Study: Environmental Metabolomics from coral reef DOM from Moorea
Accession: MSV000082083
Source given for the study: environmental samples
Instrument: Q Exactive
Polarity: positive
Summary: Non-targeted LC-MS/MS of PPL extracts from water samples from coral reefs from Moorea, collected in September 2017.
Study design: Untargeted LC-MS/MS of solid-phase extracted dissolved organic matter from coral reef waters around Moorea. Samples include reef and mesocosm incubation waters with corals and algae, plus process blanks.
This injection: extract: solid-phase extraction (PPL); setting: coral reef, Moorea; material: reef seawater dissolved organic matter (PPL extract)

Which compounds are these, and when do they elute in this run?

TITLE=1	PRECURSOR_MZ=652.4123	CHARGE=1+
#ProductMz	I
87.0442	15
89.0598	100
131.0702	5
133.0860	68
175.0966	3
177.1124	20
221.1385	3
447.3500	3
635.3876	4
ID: C28H58O15, [M+NH4]+: HO-PEG14-OH or an isomer (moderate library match). OCCOCCOCCOCCOCCOCCOCCOCCOCCOCCOCCOCCOCCOCCO. Elutes at 4.75 min.
Peaks: 87.0442 C4H7O2+; 89.0598 C4H9O2+; 131.0702 C6H11O3+; 133.0860 C6H13O3+; 175.0966 C8H15O4+; 177.1124 C8H17O4+; 221.1385 C10H21O5+; 635.3876 C28H59O15+ (loss of NH3)

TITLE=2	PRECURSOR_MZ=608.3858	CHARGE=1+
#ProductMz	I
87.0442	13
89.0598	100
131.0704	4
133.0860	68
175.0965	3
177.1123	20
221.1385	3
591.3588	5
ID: C26H54O14, [M+NH4]+: HO-PEG13-OH or an isomer (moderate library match). OCCOCCOCCOCCOCCOCCOCCOCCOCCOCCOCCOCCOCCO. Elutes at 4.59 min.
Peaks: 87.0442 C4H7O2+; 89.0598 C4H9O2+; 133.0860 C6H13O3+; 177.1123 C8H17O4+; 221.1385 C10H21O5+

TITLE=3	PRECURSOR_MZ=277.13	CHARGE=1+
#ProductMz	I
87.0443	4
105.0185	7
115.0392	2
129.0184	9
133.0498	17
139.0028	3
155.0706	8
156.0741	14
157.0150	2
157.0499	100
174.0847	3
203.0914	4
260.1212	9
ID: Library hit: Triethyl citrate; C12H20O7; [M+H]+; CCOC(=O)CC(O)(CC(=O)OCC)C(=O)OCC. Compound class: Organic acids and derivatives > Carboxylic acids and derivatives. Elutes at 6.84 min.
Peaks: 105.0185 C3H5O4+ (loss of C9H16O3); 115.0392 C5H7O3+ (loss of C7H14O4); 129.0184 C5H5O4+ (loss of C7H16O3); 133.0498 C5H9O4+ (loss of C7H12O3); 157.0499 C7H9O4+ (loss of C5H12O3); 203.0914 C9H15O5+ (loss of C3H6O2)

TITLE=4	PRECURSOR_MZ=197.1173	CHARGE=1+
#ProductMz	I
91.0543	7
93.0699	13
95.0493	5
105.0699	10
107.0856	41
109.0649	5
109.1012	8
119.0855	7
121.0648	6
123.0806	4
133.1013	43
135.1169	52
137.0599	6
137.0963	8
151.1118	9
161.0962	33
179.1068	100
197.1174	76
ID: [M+H]+, C11H16O3, CC1(C)CC(O)CC2(C)OC(=O)C=C12, Loliolide [level 2]. (Organoheterocyclic compounds > Benzofurans). Elutes at 4.55 min.
Peaks: 91.0543 C7H7+ (loss of C4H10O3); 93.0699 C7H9+ (loss of C4H8O3); 95.0493 C6H7O+ (loss of C5H10O2); 105.0699 C8H9+ (loss of C3H8O3); 107.0856 C8H11+ (loss of C3H6O3); 109.0649 C7H9O+ (loss of C4H8O2); 109.1012 C8H13+ (loss of C3H4O3); 119.0855 C9H11+ (loss of C2H6O3); 121.0648 C8H9O+ (loss of C3H8O2); 123.0806 C8H11O+ (loss of C3H6O2); 133.1013 C10H13+ (loss of CH2O2 + H2O); 135.1169 C10H15+ (loss of CH2O3); 137.0599 C8H9O2+ (loss of C3H8O); 137.0963 C9H13O+ (loss of C2H4O2); 151.1118 C10H15O+ (loss of CH2O2); 161.0962 C11H13O+ (loss of 2 H2O); 179.1068 C11H15O2+ (loss of H2O); 197.1174 C11H17O3+ precursor

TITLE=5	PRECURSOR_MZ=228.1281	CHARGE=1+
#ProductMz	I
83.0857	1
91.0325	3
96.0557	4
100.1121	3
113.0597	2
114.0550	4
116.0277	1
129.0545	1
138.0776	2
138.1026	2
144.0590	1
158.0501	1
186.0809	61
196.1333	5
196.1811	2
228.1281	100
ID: Neutral formula C9H17N5S ([M+H]+); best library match Ametryn, SMILES CCNc1nc(NC(C)C)nc(SC)n1. Compound class: Organoheterocyclic compounds > Triazines. Elutes at 6.33 min.
Peaks: 91.0325 C2H7N2S+ (loss of C7H11N3); 96.0557 C4H6N3+ (loss of C5H12N2S); 116.0277 C3H6N3S+ (loss of C6H12N2); 138.0776 C5H8N5+ (loss of C4H10S); 138.1026 C7H12N3+ (loss of C2H6N2S); 144.0590 C5H10N3S+ (loss of C4H8N2); 186.0809 C6H12N5S+ (loss of C3H6); 228.1281 C9H18N5S+ precursor

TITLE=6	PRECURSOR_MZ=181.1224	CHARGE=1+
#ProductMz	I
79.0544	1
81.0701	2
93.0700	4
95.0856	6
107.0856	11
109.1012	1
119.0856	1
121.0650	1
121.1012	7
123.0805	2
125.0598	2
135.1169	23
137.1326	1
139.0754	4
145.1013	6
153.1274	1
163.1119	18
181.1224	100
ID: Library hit: Dihydroactinidiolide; C11H16O2; [M+H]+; CC1(C)CCCC2(C)OC(=O)C=C12. Regioisomers cannot be ruled out by MS2. Class: Benzofurans. Elutes at 7.83 min.
Peaks: 79.0544 C6H7+ (loss of C5H10O2); 81.0701 C6H9+ (loss of C5H8O2); 93.0700 C7H9+ (loss of C4H8O2); 95.0856 C7H11+ (loss of C4H6O2); 107.0856 C8H11+ (loss of C3H6O2); 109.1012 C8H13+ (loss of C3H4O2); 119.0856 C9H11+ (loss of C2H6O2); 121.0650 C8H9O+ (loss of C3H8O); 121.1012 C9H13+ (loss of C2H4O2); 123.0805 C8H11O+ (loss of C3H6O); 125.0598 C7H9O2+ (loss of C4H8); 135.1169 C10H15+ (loss of CH2O2); 137.1326 C10H17+ (loss of CO2); 139.0754 C8H11O2+ (loss of C3H6); 145.1013 C11H13+ (loss of 2 H2O); 153.1274 C10H17O+ (loss of CO); 163.1119 C11H15O+ (loss of H2O); 181.1224 C11H17O2+ precursor

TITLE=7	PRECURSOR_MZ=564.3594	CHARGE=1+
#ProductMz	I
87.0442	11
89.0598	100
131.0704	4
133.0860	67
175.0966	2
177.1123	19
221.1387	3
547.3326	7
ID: [M+NH4]+, C24H50O13, OCCOCCOCCOCCOCCOCCOCCOCCOCCOCCOCCOCCO, dodecaethylene glycol [level 2]. Class: Organooxygen compounds. Elutes at 4.42 min.
Peaks: 87.0442 C4H7O2+; 89.0598 C4H9O2+ (*CCOCCO); 131.0704 C6H11O3+; 133.0860 C6H13O3+ (*CCOCCOCCO); 175.0966 C8H15O4+; 177.1123 C8H17O4+ (*CCOCCOCCOCCO); 221.1387 C10H21O5+ (*CCOCCOCCOCCOCCO); 547.3326 C24H51O13+ (loss of NH3)
